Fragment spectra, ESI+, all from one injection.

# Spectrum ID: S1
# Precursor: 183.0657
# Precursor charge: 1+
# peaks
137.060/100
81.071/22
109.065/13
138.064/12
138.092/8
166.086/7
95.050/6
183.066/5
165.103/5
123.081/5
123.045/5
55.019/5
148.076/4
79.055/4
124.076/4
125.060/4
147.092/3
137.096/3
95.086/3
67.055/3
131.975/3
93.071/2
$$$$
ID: Likely formula C9H10O4 ([M+H]+, ion C9H11O4+). (p = 0.97). It comes off at 5.0 min.
Peak assignments: 55.019 = C3H3O+ (C6H8O3 lost); 79.055 = C6H7+ (C3H4O4 lost); 81.071 = C6H9+ (C3H2O4 lost); 95.050 = C6H7O+ (C3H4O3 lost); 109.065 = C7H9O+ (C2H2O3 lost); 123.045 = C7H7O2+ (C2H4O2 lost); 137.060 = C8H9O2+ (CH2O2 lost); 183.066 = precursor

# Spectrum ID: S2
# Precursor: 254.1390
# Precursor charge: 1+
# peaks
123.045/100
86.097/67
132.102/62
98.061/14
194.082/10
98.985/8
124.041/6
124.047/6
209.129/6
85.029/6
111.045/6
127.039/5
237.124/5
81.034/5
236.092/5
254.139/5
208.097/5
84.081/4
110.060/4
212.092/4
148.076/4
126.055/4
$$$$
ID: Likely formula C13H19NO4 ([M+H]+, ion C13H20NO4+). Likely class: Carboxylic acids and derivatives. (p = 0.99). It comes off at 5.0 min.
Peak assignments: 81.034 = C5H5O+ (C8H15NO3 lost); 84.081 = C5H10N+ (C8H10O4 lost); 85.029 = C4H5O2+ (C9H15NO2 lost); 86.097 = C5H12N+ (C8H8O4 lost); 98.061 = C5H8NO+ (C8H12O3 lost); 110.060 = C6H8NO+ (C7H12O3 lost); 111.045 = C6H7O2+ (C7H13NO2 lost); 123.045 = C7H7O2+ (C6H13NO2 lost); 126.055 = C6H8NO2+ (C7H12O2 lost); 127.039 = C6H7O3+ (C7H13NO lost); 132.102 = C6H14NO2+ (C7H6O2 lost); 148.076 = C9H10NO+ (C4H10O3 lost); 194.082 = C10H12NO3+ (C3H8O lost); 208.097 = C11H14NO3+ (C2H6O lost); 212.092 = C10H14NO4+ (C3H6 lost); 254.139 = precursor

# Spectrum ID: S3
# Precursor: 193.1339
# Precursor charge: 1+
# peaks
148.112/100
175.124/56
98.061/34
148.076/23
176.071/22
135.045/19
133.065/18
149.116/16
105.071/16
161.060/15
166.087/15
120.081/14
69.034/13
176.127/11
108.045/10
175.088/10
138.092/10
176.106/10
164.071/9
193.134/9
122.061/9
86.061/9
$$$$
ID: Composition C11H17N2O+; not identified further. (p = 0.99). It comes off at 5.0 min.
Peak assignments: 69.034 = C4H5O+ (C7H12N2 lost); 86.061 = C4H8NO+ (C7H9N lost); 98.061 = C5H8NO+ (C6H9N lost); 105.071 = C8H9+ (C3H8N2O lost); 108.045 = C6H6NO+ (C5H11N lost); 120.081 = C8H10N+ (C3H7NO lost); 122.061 = C7H8NO+ (C4H9N lost); 133.065 = C9H9O+ (C2H8N2 lost); 138.092 = C8H12NO+ (C3H5N lost); 148.076 = C9H10NO+ (C2H7N lost); 148.112 = C10H14N+ (CH3NO lost); 175.124 = C11H15N2+ (H2O lost); 193.134 = precursor

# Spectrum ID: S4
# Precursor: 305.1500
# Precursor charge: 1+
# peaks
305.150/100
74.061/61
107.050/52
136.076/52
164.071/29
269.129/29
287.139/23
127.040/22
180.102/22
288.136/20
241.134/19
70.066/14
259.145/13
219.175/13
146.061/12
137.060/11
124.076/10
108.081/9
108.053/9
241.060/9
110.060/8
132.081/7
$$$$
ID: Composition C16H21N2O4+; not identified further. (p = 0.99). It comes off at 5.0 min.
Peak assignments: 70.066 = C4H8N+; 74.061 = C3H8NO+; 107.050 = C7H7O+ (C9H14N2O3 lost); 108.081 = C7H10N+ (C9H11NO4 lost); 110.060 = C6H8NO+ (C10H13NO3 lost); 124.076 = C7H10NO+ (C9H11NO3 lost); 127.040 = C6H7O3+ (C10H14N2O lost); 132.081 = C9H10N+ (C7H11NO4 lost); 136.076 = C8H10NO+ (C8H11NO3 lost); 137.060 = C8H9O2+ (C8H12N2O2 lost); 146.061 = C9H8NO+ (C7H13NO3 lost); 164.071 = C9H10NO2+ (C7H11NO2 lost); 180.102 = C10H14NO2+ (C6H7NO2 lost); 241.134 = C15H17N2O+ (CH2O2 + H2O lost); 259.145 = C15H19N2O2+ (CH2O2 lost); 269.129 = C16H17N2O2+ (2 H2O lost); 305.150 = precursor

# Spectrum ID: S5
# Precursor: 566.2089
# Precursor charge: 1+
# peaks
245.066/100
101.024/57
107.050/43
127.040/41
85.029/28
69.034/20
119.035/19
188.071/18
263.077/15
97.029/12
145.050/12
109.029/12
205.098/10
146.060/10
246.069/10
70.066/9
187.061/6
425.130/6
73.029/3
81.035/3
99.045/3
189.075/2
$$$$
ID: Likely formula C23H32O15 ([M+NH4]+, ion C23H36NO15+). Likely class: Saccharolipids. (p = 0.99). It comes off at 5.0 min.
Peak assignments: 69.034 = C4H5O+; 85.029 = C4H5O2+; 97.029 = C5H5O2+; 101.024 = C4H5O3+; 107.050 = C7H7O+; 109.029 = C6H5O2+; 119.035 = C4H7O4+; 127.040 = C6H7O3+; 145.050 = C6H9O4+; 187.061 = C8H11O5+; 188.071 = C11H10NO2+; 245.066 = C10H13O7+; 263.077 = C10H15O8+

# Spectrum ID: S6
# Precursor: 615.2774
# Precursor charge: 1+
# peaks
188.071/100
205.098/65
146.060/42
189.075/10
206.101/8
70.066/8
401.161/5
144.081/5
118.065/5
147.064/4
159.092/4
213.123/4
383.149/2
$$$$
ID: Best formula C28H33F3N10O3 as [M+H]+; not identified further. It comes off at 5.1 min.
Peak assignments: 70.066 = C4H8N+; 118.065 = C8H8N+; 144.081 = C10H10N+; 146.060 = C9H8NO+

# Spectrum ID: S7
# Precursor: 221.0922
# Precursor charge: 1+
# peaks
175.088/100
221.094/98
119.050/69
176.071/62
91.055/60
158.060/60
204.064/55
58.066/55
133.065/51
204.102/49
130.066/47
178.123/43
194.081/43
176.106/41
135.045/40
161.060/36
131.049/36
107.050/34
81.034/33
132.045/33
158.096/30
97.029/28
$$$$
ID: Composition C11H13N2O3+; not identified further. (p = 0.91). It comes off at 5.1 min.
Peak assignments: 58.066 = C3H8N+ (C8H5NO3 lost); 81.034 = C5H5O+ (C6H8N2O2 lost); 91.055 = C7H7+ (C4H6N2O3 lost); 97.029 = C5H5O2+ (C6H8N2O lost); 107.050 = C7H7O+ (C4H6N2O2 lost); 119.050 = C8H7O+ (C3H6N2O2 lost); 130.066 = C9H8N+ (C2H5NO3 lost); 131.049 = C9H7O+ (C2H6N2O2 lost); 132.045 = C8H6NO+ (C3H7NO2 lost); 133.065 = C9H9O+ (C2H4N2O2 lost); 135.045 = C8H7O2+ (C3H6N2O lost); 158.060 = C10H8NO+ (CH5NO2 lost); 161.060 = C10H9O2+ (CH4N2O lost); 175.088 = C10H11N2O+ (CH2O2 lost); 176.071 = C10H10NO2+ (CH3NO lost); 221.094 = precursor

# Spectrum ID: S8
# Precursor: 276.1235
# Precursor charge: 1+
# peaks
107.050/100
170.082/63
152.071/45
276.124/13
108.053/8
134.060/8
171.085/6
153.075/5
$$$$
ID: Likely formula C15H17NO4 ([M+H]+, ion C15H18NO4+). (p = 0.94). It comes off at 5.1 min.
Peak assignments: 107.050 = C7H7O+ (C8H11NO3 lost); 134.060 = C8H8NO+ (C7H10O3 lost); 152.071 = C8H10NO2+ (C7H8O2 lost); 170.082 = C8H12NO3+ (C7H6O lost); 276.124 = precursor

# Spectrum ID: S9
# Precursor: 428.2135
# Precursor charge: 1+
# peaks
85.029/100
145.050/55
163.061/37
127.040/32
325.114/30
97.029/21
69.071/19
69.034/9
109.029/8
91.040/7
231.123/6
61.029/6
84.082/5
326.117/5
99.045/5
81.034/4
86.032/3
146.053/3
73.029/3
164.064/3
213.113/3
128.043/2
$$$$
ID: Likely formula C17H30O11 ([M+NH4]+, ion C17H34NO11+). Likely class: Fatty Acyls. (p = 0.98). It comes off at 5.1 min.
Peak assignments: 61.029 = C2H5O2+; 69.034 = C4H5O+; 69.071 = C5H9+; 81.034 = C5H5O+; 85.029 = C4H5O2+; 91.040 = C3H7O3+; 97.029 = C5H5O2+; 99.045 = C5H7O2+; 109.029 = C6H5O2+; 127.040 = C6H7O3+; 145.050 = C6H9O4+; 163.061 = C6H11O5+; 231.123 = C11H19O5+ (C6H15NO6 lost); 325.114 = C12H21O10+ (C5H13NO lost)
Ranked candidates for C17H30O11 [M+NH4]+: 0.35 CC(C)=CCOC1OC(COC2OC(CO)C(O)C(O)C2O)C(O)C(O)C1O; 0.03 Lentztrehalose B, CC(C)=CCOC1C(CO)OC(OC2OC(CO)C(O)C(O)C2O)C(O)C1O; 0.62 something else

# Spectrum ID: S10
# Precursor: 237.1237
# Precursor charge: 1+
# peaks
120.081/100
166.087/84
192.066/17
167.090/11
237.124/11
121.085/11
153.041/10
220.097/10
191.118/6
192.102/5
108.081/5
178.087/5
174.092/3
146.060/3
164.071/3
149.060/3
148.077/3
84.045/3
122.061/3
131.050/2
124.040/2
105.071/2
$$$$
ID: Composition C12H17N2O3+; not identified further. Likely class: Carboxylic acids and derivatives. (p = 1.00). It comes off at 5.1 min.
Peak assignments: 108.081 = C7H10N+ (C5H7NO3 lost); 120.081 = C8H10N+ (C4H7NO3 lost); 166.087 = C9H12NO2+ (C3H5NO lost); 178.087 = C10H12NO2+ (C2H5NO lost); 191.118 = C11H15N2O+ (CH2O2 lost); 192.066 = C10H10NO3+ (C2H7N lost); 192.102 = C11H14NO2+ (CH3NO lost); 237.124 = precursor
Ranked candidates for C12H16N2O3 [M+H]+: 0.29 Ala-phe, CC(N)C(=O)NC(Cc1ccccc1)C(=O)O; 0.08 2-(ethylcarbamoylamino)-3-phenylpropanoic acid, CCNC(=O)NC(Cc1ccccc1)C(=O)O; 0.03 beta-Ala-Phe, NCCC(=O)NC(Cc1ccccc1)C(=O)O; 0.60 something else

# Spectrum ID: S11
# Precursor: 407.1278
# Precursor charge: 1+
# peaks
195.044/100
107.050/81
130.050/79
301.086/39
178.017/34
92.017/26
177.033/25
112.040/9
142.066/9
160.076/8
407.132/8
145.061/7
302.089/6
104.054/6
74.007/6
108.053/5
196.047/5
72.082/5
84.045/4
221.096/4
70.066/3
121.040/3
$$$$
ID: Likely formula C19H22N2O6S ([M+H]+, ion C19H23N2O6S+). Likely class: Carboxylic acids and derivatives. (p = 0.94). It comes off at 5.1 min.
Peak assignments: 72.082 = C4H10N+; 74.007 = C2H4NS+; 84.045 = C4H6NO+; 92.017 = C2H6NOS+; 104.054 = C4H10NS+; 107.050 = C7H7O+; 112.040 = C5H6NO2+; 130.050 = C5H8NO3+; 142.066 = C10H8N+; 145.061 = C5H9N2O3+; 160.076 = C10H10NO+; 177.033 = C5H9N2O3S+; 178.017 = C5H8NO4S+; 195.044 = C5H11N2O4S+; 221.096 = C8H17N2O3S+ (C11H6O3 lost); 301.086 = C12H17N2O5S+ (C7H6O lost); 407.132 = precursor

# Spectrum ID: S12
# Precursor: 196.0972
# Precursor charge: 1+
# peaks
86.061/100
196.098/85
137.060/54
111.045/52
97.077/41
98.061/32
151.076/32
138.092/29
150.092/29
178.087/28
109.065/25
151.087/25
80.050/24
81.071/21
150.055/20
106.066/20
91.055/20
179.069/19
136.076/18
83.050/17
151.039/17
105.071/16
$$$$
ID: Composition C10H14NO3+; not identified further. (p = 1.00). It comes off at 5.1 min.
Peak assignments: 80.050 = C5H6N+ (C5H8O3 lost); 81.071 = C6H9+ (C4H5NO3 lost); 83.050 = C5H7O+ (C5H7NO2 lost); 86.061 = C4H8NO+ (C6H6O2 lost); 91.055 = C7H7+ (C3H7NO3 lost); 98.061 = C5H8NO+ (C5H6O2 lost); 105.071 = C8H9+ (C2H5NO3 lost); 106.066 = C7H8N+ (C3H6O3 lost); 109.065 = C7H9O+ (C3H5NO2 lost); 111.045 = C6H7O2+ (C4H7NO lost); 136.076 = C8H10NO+ (C2H4O2 lost); 137.060 = C8H9O2+ (C2H5NO lost); 138.092 = C8H12NO+ (C2H2O2 lost); 150.055 = C8H8NO2+ (C2H6O lost); 150.092 = C9H12NO+ (CH2O2 lost); 151.039 = C8H7O3+ (C2H7N lost); 151.076 = C9H11O2+ (CH3NO lost); 178.087 = C10H12NO2+ (H2O lost); 196.098 = precursor

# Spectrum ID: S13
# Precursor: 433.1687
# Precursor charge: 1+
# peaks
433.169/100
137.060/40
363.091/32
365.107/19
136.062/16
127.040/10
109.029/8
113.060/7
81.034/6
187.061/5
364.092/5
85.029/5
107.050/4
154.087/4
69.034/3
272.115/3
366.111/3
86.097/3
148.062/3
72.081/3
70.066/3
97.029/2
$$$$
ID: Likely formula C17H30O11 ([M+Na]+, ion C17H30NaO11+). (p = 0.93). It comes off at 5.1 min.
Peak assignments: 69.034 = C4H5O+; 81.034 = C5H5O+; 85.029 = C4H5O2+; 97.029 = C5H5O2+; 107.050 = C7H7O+; 109.029 = C6H5O2+; 113.060 = C6H9O2+; 127.040 = C6H7O3+; 137.060 = C8H9O2+; 187.061 = C8H11O5+; 363.091 = C12H20NaO11+ (C5H10 lost); 365.107 = C12H22NaO11+ (C5H8 lost); 433.169 = precursor
Ranked candidates for C17H30O11 [M+Na]+: 0.12 CC(C)=CCOC1OC(COC2OC(CO)C(O)C(O)C2O)C(O)C(O)C1O; 0.06 C=CC(C)(C)OC1OC(COC2OC(CO)C(O)C(O)C2O)C(O)C(O)C1O (in silico); 0.82 something else

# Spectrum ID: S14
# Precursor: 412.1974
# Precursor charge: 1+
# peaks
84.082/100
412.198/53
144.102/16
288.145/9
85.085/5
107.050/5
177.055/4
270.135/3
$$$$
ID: Best ion formula, uncertain: C20H30NO8+. (p = 0.85). It comes off at 5.1 min.
Peak assignments: 84.082 = C5H10N+; 107.050 = C7H7O+; 144.102 = C7H14NO2+; 288.145 = C13H22NO6+ (C7H8O2 lost); 412.198 = precursor

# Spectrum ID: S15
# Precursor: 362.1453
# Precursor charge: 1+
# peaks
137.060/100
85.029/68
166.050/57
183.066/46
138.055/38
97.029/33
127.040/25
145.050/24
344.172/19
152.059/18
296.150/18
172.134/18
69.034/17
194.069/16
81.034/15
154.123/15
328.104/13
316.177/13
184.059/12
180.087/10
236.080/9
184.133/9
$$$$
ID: Composition C15H24NO9+; not identified further. (p = 1.00). It comes off at 5.1 min.
Peak assignments: 69.034 = C4H5O+; 81.034 = C5H5O+; 85.029 = C4H5O2+; 97.029 = C5H5O2+; 127.040 = C6H7O3+; 137.060 = C8H9O2+; 145.050 = C6H9O4+; 154.123 = C9H16NO+; 166.050 = C8H8NO3+ (C7H16O6 lost); 172.134 = C9H18NO2+ (C6H6O7 lost); 180.087 = C6H14NO5+ (C9H10O4 lost); 183.066 = C9H11O4+ (C6H13NO5 lost); 184.133 = C10H18NO2+ (C5H6O7 lost); 328.104 = C14H18NO8+ (CH6O lost)

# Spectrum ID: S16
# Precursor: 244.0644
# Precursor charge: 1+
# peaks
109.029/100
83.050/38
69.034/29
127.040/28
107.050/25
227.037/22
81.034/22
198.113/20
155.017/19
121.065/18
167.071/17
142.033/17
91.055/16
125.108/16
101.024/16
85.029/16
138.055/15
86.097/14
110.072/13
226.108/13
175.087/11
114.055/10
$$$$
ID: Composition C10H14NO4S+; not identified further. (p = 0.95). It comes off at 5.1 min.
Peak assignments: 69.034 = C4H5O+ (C6H9NO3S lost); 81.034 = C5H5O+ (C5H9NO3S lost); 83.050 = C5H7O+ (C5H7NO3S lost); 85.029 = C4H5O2+ (C6H9NO2S lost); 91.055 = C7H7+ (C3H7NO4S lost); 101.024 = C4H5O3+ (C6H9NOS lost); 107.050 = C7H7O+ (C3H7NO3S lost); 109.029 = C6H5O2+ (C4H9NO2S lost); 114.055 = C5H8NO2+ (C5H6O2S lost); 121.065 = C8H9O+ (C2H5NO3S lost); 127.040 = C6H7O3+ (C4H7NOS lost); 138.055 = C7H8NO2+ (C3H6O2S lost); 142.033 = C6H8NOS+ (C4H6O3 lost); 155.017 = C7H7O2S+ (C3H7NO2 lost); 167.071 = C9H11O3+ (CH3NOS lost)

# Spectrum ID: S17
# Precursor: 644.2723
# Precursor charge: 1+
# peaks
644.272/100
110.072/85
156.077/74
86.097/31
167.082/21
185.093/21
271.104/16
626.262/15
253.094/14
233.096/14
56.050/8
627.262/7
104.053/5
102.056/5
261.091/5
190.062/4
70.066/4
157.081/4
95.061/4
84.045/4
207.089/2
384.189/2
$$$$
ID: Likely formula C26H41N7O10S ([M+H]+, ion C26H42N7O10S+). Likely class: Carboxylic acids and derivatives. (p = 0.99). It comes off at 5.2 min.
Peak assignments: 56.050 = C3H6N+; 70.066 = C4H8N+; 84.045 = C4H6NO+; 86.097 = C5H12N+; 95.061 = C5H7N2+; 102.056 = C4H8NO2+; 104.053 = C4H10NS+; 110.072 = C5H8N3+; 156.077 = C6H10N3O2+; 167.082 = C8H11N2O2+; 185.093 = C8H13N2O3+; 190.062 = C9H8N3O2+; 233.096 = C9H17N2O3S+; 626.262 = C26H40N7O9S+ (H2O lost); 644.272 = precursor

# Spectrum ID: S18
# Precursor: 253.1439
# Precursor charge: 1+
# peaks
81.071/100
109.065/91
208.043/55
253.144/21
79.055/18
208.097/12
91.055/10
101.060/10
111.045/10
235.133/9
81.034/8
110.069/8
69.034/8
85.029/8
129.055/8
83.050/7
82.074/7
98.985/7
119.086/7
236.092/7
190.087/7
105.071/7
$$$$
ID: Composition C14H21O4+; not identified further. (p = 1.00). It comes off at 5.2 min.
Peak assignments: 69.034 = C4H5O+ (C10H16O3 lost); 79.055 = C6H7+ (C8H14O4 lost); 81.034 = C5H5O+ (C9H16O3 lost); 81.071 = C6H9+ (C8H12O4 lost); 83.050 = C5H7O+ (C9H14O3 lost); 85.029 = C4H5O2+ (C10H16O2 lost); 91.055 = C7H7+ (C7H14O4 lost); 101.060 = C5H9O2+ (C9H12O2 lost); 105.071 = C8H9+ (C6H12O4 lost); 109.065 = C7H9O+ (C7H12O3 lost); 111.045 = C6H7O2+ (C8H14O2 lost); 119.086 = C9H11+ (C5H10O4 lost); 129.055 = C6H9O3+ (C8H12O lost); 253.144 = precursor

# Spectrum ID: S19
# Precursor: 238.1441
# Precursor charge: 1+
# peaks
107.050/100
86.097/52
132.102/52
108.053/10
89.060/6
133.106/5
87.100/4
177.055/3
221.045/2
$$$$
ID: Likely formula C13H19NO3 ([M+H]+, ion C13H20NO3+). Likely class: Carboxylic acids and derivatives. (p = 0.99). It comes off at 5.2 min.
Peak assignments: 86.097 = C5H12N+ (C8H8O3 lost); 107.050 = C7H7O+ (C6H13NO2 lost); 132.102 = C6H14NO2+ (C7H6O lost)

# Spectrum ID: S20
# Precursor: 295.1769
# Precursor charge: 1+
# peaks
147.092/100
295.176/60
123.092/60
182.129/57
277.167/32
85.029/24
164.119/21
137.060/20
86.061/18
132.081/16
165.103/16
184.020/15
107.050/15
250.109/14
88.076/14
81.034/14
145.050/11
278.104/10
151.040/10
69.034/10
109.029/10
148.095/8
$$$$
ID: Unknown. It comes off at 5.2 min.

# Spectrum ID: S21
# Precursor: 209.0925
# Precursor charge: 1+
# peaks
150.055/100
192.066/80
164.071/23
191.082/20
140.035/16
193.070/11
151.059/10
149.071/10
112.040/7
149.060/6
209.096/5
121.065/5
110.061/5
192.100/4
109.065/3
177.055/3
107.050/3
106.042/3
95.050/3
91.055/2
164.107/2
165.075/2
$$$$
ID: Composition C10H13N2O3+; not identified further. Possibly formed in the source. (p = 0.99). It comes off at 5.2 min.
Peak assignments: 110.061 = C6H8NO+ (C4H5NO2 lost); 112.040 = C5H6NO2+ (C5H7NO lost); 121.065 = C8H9O+ (C2H4N2O2 lost); 140.035 = C6H6NO3+ (C4H7N lost); 149.060 = C9H9O2+ (CH4N2O lost); 149.071 = C8H9N2O+ (C2H4O2 lost); 150.055 = C8H8NO2+ (C2H5NO lost); 164.071 = C9H10NO2+ (CH3NO lost); 191.082 = C10H11N2O2+ (H2O lost); 192.066 = C10H10NO3+ (NH3 lost); 209.096 = precursor

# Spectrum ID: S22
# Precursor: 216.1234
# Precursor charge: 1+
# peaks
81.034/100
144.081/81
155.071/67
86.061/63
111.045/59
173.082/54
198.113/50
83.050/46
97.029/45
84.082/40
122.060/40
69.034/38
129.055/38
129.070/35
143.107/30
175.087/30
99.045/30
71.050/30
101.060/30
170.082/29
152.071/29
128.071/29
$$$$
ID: Not annotated. It comes off at 5.2 min.

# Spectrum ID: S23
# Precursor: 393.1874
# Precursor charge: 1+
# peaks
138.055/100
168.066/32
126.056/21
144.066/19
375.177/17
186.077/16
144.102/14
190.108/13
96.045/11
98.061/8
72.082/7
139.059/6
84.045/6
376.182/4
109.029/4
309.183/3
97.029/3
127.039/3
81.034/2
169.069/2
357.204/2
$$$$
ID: Likely formula C16H28N2O9 ([M+H]+, ion C16H29N2O9+). (p = 1.00). It comes off at 5.2 min.
Peak assignments: 72.082 = C4H10N+; 84.045 = C4H6NO+; 96.045 = C5H6NO+; 98.061 = C5H8NO+; 126.056 = C6H8NO2+; 138.055 = C7H8NO2+; 144.066 = C6H10NO3+; 144.102 = C7H14NO2+; 168.066 = C8H10NO3+; 186.077 = C8H12NO4+; 190.108 = C8H16NO4+
Ranked candidates for C16H28N2O9 [M+H]+: 0.10 CC(=O)NC1C(O)OC(CO)C(O)C1OC(C)C(=O)NC(C(=O)O)C(C)C (in silico); 0.03 CC(=O)NC(C=O)C(OC(C)C(=O)NC(C(=O)O)C(C)C)C(O)C(O)CO (in silico); 0.87 something else

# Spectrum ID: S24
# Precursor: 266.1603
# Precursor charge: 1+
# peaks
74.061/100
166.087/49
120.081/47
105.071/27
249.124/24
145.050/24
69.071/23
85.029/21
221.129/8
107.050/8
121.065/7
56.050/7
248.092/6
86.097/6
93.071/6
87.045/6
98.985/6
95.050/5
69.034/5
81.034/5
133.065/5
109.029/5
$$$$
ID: Composition C11H24NO6+; not identified further. (p = 0.95). It comes off at 5.2 min.
Peak assignments: 69.034 = C4H5O+ (C7H19NO5 lost); 69.071 = C5H9+ (C6H15NO6 lost); 81.034 = C5H5O+ (C6H19NO5 lost); 85.029 = C4H5O2+ (C7H19NO4 lost); 87.045 = C4H7O2+ (C7H17NO4 lost); 93.071 = C7H9+ (C4H15NO6 lost); 95.050 = C6H7O+ (C5H17NO5 lost); 105.071 = C8H9+ (C3H15NO6 lost); 107.050 = C7H7O+ (C4H17NO5 lost); 109.029 = C6H5O2+ (C5H19NO4 lost); 121.065 = C8H9O+ (C3H15NO5 lost); 133.065 = C9H9O+ (C2H15NO5 lost); 145.050 = C6H9O4+ (C5H15NO2 lost); 166.087 = C9H12NO2+ (C2H12O4 lost)

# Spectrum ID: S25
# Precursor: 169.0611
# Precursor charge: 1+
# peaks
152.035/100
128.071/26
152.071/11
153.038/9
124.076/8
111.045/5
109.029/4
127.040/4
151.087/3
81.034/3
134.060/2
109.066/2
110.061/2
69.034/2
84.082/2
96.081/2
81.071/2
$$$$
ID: Composition C7H9N2O3+; not identified further. (p = 0.97). It comes off at 5.2 min.
Peak assignments: 109.029 = C6H5O2+ (CH4N2O lost); 111.045 = C6H7O2+ (CH2N2O lost); 127.040 = C6H7O3+ (CH2N2 lost); 152.035 = C7H6NO3+ (NH3 lost)

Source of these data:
Organism or sample type: Cyrtopodium glutiniferum
Instrument: Q Exactive Plus
Preparation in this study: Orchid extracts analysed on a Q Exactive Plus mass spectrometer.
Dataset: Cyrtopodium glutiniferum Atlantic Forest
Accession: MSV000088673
